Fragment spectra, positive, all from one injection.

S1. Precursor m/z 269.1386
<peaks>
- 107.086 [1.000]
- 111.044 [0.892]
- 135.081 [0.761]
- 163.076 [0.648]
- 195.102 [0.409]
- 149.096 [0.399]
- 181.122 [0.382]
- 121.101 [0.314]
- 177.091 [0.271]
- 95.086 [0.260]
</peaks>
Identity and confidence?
The ion is C14H21O5+. (p = 1.00). Observed at 9.6 min.
Peaks:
95.086 C7H11+
107.086 C8H11+
111.044 C6H7O2+
121.101 C9H13+
135.081 C9H11O+
149.096 C10H13O+
163.076 C10H11O2+
177.091 C11H13O2+ loss of C3H8O3
181.122 C11H17O2+ loss of C3H4O3
195.102 C11H15O3+ loss of C3H6O2

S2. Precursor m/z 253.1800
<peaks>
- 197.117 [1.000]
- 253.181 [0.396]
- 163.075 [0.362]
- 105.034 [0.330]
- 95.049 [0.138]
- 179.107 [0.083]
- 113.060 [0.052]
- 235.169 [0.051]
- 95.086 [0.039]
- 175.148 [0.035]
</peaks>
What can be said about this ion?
The ion is C15H25O3+. (p = 1.00). Observed at 9.6 min.
Peaks:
95.049 C6H7O+
105.034 C7H5O+
113.060 C6H9O2+
179.107 C11H15O2+ loss of C4H10O
197.117 C11H17O3+ loss of C4H8
235.169 C15H23O2+ loss of H2O
253.181 C15H25O3+ (precursor)

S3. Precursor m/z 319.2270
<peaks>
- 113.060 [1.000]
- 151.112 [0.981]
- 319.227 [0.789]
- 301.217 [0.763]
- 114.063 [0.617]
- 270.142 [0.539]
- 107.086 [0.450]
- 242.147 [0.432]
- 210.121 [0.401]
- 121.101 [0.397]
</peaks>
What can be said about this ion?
The ion is C20H31O3+. (p = 1.00). Observed at 9.6 min.
Peaks:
107.086 C8H11+
113.060 C6H9O2+
121.101 C9H13+
151.112 C10H15O+
301.217 C20H29O2+ loss of H2O
319.227 C20H31O3+ (precursor)

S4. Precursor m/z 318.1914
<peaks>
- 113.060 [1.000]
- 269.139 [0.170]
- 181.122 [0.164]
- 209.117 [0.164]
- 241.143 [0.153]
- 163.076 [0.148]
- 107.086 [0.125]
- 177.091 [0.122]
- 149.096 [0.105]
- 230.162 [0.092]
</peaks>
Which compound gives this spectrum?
Ion C15H28NO6+, likely [M+NH4]+ of C15H24O6; structure open. (p = 0.94). Observed at 9.6 min.
Peaks:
107.086 C8H11+
113.060 C6H9O2+
149.096 C10H13O+
163.076 C10H11O2+
181.122 C11H17O2+
209.117 C12H17O3+
241.143 C13H21O4+ loss of C2H7NO2
269.139 C14H21O5+ loss of CH7NO

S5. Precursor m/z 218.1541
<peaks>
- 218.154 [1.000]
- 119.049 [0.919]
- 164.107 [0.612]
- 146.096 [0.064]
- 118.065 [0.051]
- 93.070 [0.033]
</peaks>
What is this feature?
Ion C14H20NO+, likely [M+H]+ of C14H19NO; structure open. Class: Benzene and substituted derivatives. (p = 0.98). Observed at 9.6 min.
Peaks:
118.065 C8H8N+
119.049 C8H7O+ loss of C6H13N
146.096 C10H12N+ loss of C4H8O
164.107 C10H14NO+ loss of C4H6
218.154 C14H20NO+ (precursor)

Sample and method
Source given for the study: environmental samples
Acquired on: Q Exactive
Study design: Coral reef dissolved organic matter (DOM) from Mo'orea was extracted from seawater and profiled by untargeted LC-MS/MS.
Setting: coral reef, Mo'orea
Material: seawater DOM (PPL extract)
Method: Q Exactive LC-MS/MS, PPL extract
Data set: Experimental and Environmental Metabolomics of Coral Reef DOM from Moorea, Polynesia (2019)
